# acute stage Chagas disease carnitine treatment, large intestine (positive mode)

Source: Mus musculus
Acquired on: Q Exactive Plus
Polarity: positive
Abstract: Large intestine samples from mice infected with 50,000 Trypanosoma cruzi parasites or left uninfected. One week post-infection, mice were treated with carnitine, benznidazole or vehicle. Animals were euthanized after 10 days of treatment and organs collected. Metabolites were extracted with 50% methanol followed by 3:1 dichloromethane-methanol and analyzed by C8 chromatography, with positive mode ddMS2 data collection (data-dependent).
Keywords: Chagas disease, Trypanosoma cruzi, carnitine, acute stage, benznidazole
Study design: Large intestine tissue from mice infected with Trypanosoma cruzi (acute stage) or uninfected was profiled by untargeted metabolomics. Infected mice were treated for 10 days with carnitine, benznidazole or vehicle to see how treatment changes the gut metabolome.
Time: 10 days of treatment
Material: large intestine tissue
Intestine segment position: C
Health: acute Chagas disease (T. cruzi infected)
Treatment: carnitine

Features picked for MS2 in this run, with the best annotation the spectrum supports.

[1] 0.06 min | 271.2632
55.055|26 C4H7+;
57.071|70 C4H9+;
67.055|17 C5H7+;
69.070|35 C5H9+;
71.086|29 C5H11+;
79.055|9 C6H7+;
81.070|26 C6H9+;
83.086|27 C6H11+;
85.102|12 C6H13+;
89.060|11;
91.054|11;
93.070|12 C7H9+;
95.086|24 C7H11+;
97.065|7 C6H9O+;
97.101|14 C7H13+;
103.076|20 C5H11O2+;
105.070|9;
107.086|12 C8H11+;
109.101|14 C8H13+;
117.091|13 C6H13O2+;
119.085|7;
121.101|12 C9H13+;
131.086|7;
133.101|8;
135.117|9 C10H15+;
147.117|9;
161.133|7;
271.263|100 C17H35O2+ (precursor)
Ion C17H35O2+, likely [M+H]+ of C17H34O2; structure open. Likely class: Fatty Acyls. (p = 0.95).
Chance of each structure for C17H34O2 [M+H]+: Methyl hexadecanoate, CCCCCCCCCCCCCCCC(=O)OC: 18%; not listed: 82%

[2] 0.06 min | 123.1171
53.039|10 C4H5+ (C5H10 lost);
55.019|5;
55.055|13 C4H7+ (C5H8 lost);
67.055|41 C5H7+ (C4H8 lost);
69.070|10 C5H9+ (C4H6 lost);
78.034|7;
79.055|38 C6H7+ (C3H8 lost);
80.050|36;
81.070|100 C6H9+ (C3H6 lost);
82.074|7;
83.050|6;
91.055|7;
93.070|19 C7H9+ (C2H6 lost);
95.049|36;
95.086|8 C7H11+ (C2H4 lost);
96.045|16;
103.054|7;
105.070|8;
106.029|9;
121.101|5;
123.117|16 C9H15+ (precursor)
Composition C9H15+; not identified further. (p = 1.00)

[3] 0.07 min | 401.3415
55.055|23 C4H7+;
57.071|24 C4H9+;
67.055|27 C5H7+;
69.070|37 C5H9+;
71.086|19 C5H11+;
79.055|19 C6H7+;
81.070|62 C6H9+;
83.086|23 C6H11+;
91.054|15 C7H7+;
93.070|32 C7H9+;
95.086|69 C7H11+;
105.070|29 C8H9+;
107.086|29 C8H11+;
109.101|28 C8H13+;
119.086|25 C9H11+;
121.101|16 C9H13+;
131.085|17 C10H11+;
133.101|28 C10H13+;
135.117|15 C10H15+;
145.101|25 C11H13+;
147.117|20 C11H15+;
157.101|24 C12H13+;
159.117|27 C12H15+;
173.133|13 C13H17+;
175.112|15 C12H15O+;
365.319|19;
383.330|37 C27H43O+ (H2O lost);
401.340|100 C27H45O2+ (precursor)
Ion C27H45O2+, likely [M+H]+ of C27H44O2; structure open. Likely class: Steroids and steroid derivatives. (p = 0.83).
Chance of each structure for C27H44O2 [M+H]+: 5alpha-Cholestane-3,6-dione, CC(C)CCCC(C)C1CCC2C3CC(=O)C4CC(=O)CCC4(C)C3CCC12C: 10%; CC(C)CCCC(C)C1CCC2C3CCC4(O)C(=O)C=CCC4(C)C3CCC12C: 7%; CC(C)CCCC(C)C1CCC2C3C(C=O)=C4CC(O)CCC4(C)C3CCC12C: 4%; alfacalcidol, C=C1C(=CC=C2CCCC3(C)C2CCC3C(C)CCCC(C)C)CC(O)CC1O: 4%; CC(C)CCCC(C)C1CCC2C3CCC45OC4C(=O)CCC5(C)C3CCC12C: 3%; not listed: 72%

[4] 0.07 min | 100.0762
53.039|2 C4H5+ (CH5NO lost);
55.019|4 C3H3O+ (C2H7N lost);
55.055|21 C4H7+ (CH3NO lost);
56.050|24 C3H6N+ (C2H4O lost);
57.034|3 C3H5O+ (C2H5N lost);
57.045|1;
57.071|2 C4H9+ (HNCO lost);
58.066|1 C3H8N+ (C2H2O lost);
59.050|4 C3H7O+ (C2H3N lost);
60.045|4 C2H6NO+ (C3H4 lost);
60.081|3;
69.034|2 C4H5O+ (CH5N lost);
70.066|2 C4H8N+ (CH2O lost);
71.050|3 C4H7O+ (CH3N lost);
72.045|15 C3H6NO+ (C2H4 lost);
72.081|3 C4H10N+ (CO lost);
73.029|1;
79.055|2;
80.014|2;
81.070|6;
82.029|2;
82.066|6 C5H8N+ (H2O lost);
83.050|6 C5H7O+ (NH3 lost);
84.045|1 C4H6NO+ (CH4 lost);
85.029|1;
87.068|5;
98.060|2;
100.076|100 C5H10NO+ (precursor)
Composition C5H10NO+; not identified further. (p = 0.94)

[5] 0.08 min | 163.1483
53.039|9 C4H5+;
55.055|18 C4H7+;
67.055|47 C5H7+ (C7H12 lost);
69.034|9;
69.070|13 C5H9+ (C7H10 lost);
79.055|70 C6H7+ (C6H12 lost);
81.034|49;
81.070|73 C6H9+ (C6H10 lost);
84.045|26;
85.029|13;
91.055|69 C7H7+ (C5H12 lost);
93.070|100 C7H9+ (C5H10 lost);
95.049|12;
95.086|55 C7H11+ (C5H8 lost);
105.034|11;
105.070|33 C8H9+ (C4H10 lost);
107.049|11;
107.086|60 C8H11+ (C4H8 lost);
109.029|14;
109.101|14 C8H13+ (C4H6 lost);
116.071|14;
117.070|12;
119.086|31 C9H11+ (C3H8 lost);
121.101|63 C9H13+ (C3H6 lost);
133.101|9 C10H13+ (C2H6 lost);
135.117|9 C10H15+ (C2H4 lost);
161.132|17;
163.148|60 C12H19+ (precursor)
Composition C12H19+; not identified further. (p = 1.00)

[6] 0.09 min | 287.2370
55.055|31 C4H7+;
57.071|100 C4H9+;
67.055|19 C5H7+;
69.070|35 C5H9+;
71.086|58 C5H11+;
81.070|33 C6H9+;
83.086|21 C6H11+;
85.102|27 C6H13+;
89.060|27;
91.055|16 C7H7+;
93.070|20 C7H9+;
95.086|29 C7H11+;
97.102|12 C7H13+;
103.076|18;
105.070|35 C8H9+;
107.086|10 C8H11+;
109.101|12 C8H13+;
117.070|10 C9H9+;
119.086|13 C9H11+;
121.101|11 C9H13+;
131.086|17 C10H11+;
133.101|10 C10H13+;
135.117|15 C10H15+;
139.006|8;
145.101|9 C11H13+;
269.226|16 C20H29+ (H2O lost);
285.278|39;
287.236|45 C20H31O+ (precursor)
Composition C20H31O+; not identified further. May be an in-source fragment. (p = 1.00)

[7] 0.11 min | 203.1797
55.055|16 C4H7+;
67.055|36 C5H7+;
69.070|14 C5H9+;
79.055|36 C6H7+;
81.070|38 C6H9+;
84.045|18;
86.097|11;
91.055|100 C7H7+;
93.070|38 C7H9+;
95.086|35 C7H11+;
96.045|12;
105.070|51 C8H9+ (C7H14 lost);
107.086|29 C8H11+ (C7H12 lost);
109.101|18 C8H13+ (C7H10 lost);
117.070|19 C9H9+ (C6H14 lost);
119.086|45 C9H11+ (C6H12 lost);
121.101|31 C9H13+ (C6H10 lost);
126.055|21;
131.085|15 C10H11+ (C5H12 lost);
133.101|47 C10H13+ (C5H10 lost);
135.117|13 C10H15+ (C5H8 lost);
138.055|25;
144.065|13;
145.101|16 C11H13+ (C4H10 lost);
147.117|25 C11H15+ (C4H8 lost);
159.116|10 C12H15+ (C3H8 lost);
161.132|13 C12H17+ (C3H6 lost);
203.179|74 C15H23+ (precursor)
Formula only (level 4): ion C15H23+; adduct uncertain.

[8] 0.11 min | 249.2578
55.055|25 C4H7+;
57.071|13 C4H9+;
67.055|71 C5H7+;
69.070|32 C5H9+;
71.086|6 C5H11+;
79.055|23 C6H7+;
81.034|5;
81.070|78 C6H9+;
82.074|6;
83.086|22 C6H11+;
91.055|12;
93.070|34 C7H9+;
95.086|100 C7H11+;
96.089|8;
97.101|15 C7H13+;
105.070|9;
107.086|20 C8H11+;
109.101|41 C8H13+;
119.086|6;
121.101|26 C9H13+;
123.117|13 C9H15+;
133.101|6;
135.117|21 C10H15+;
136.120|5;
137.132|5 C10H17+;
149.133|8 C11H17+;
247.241|15;
249.257|5 C18H33+ (precursor)
Composition C18H33+; not identified further. (p = 1.00)
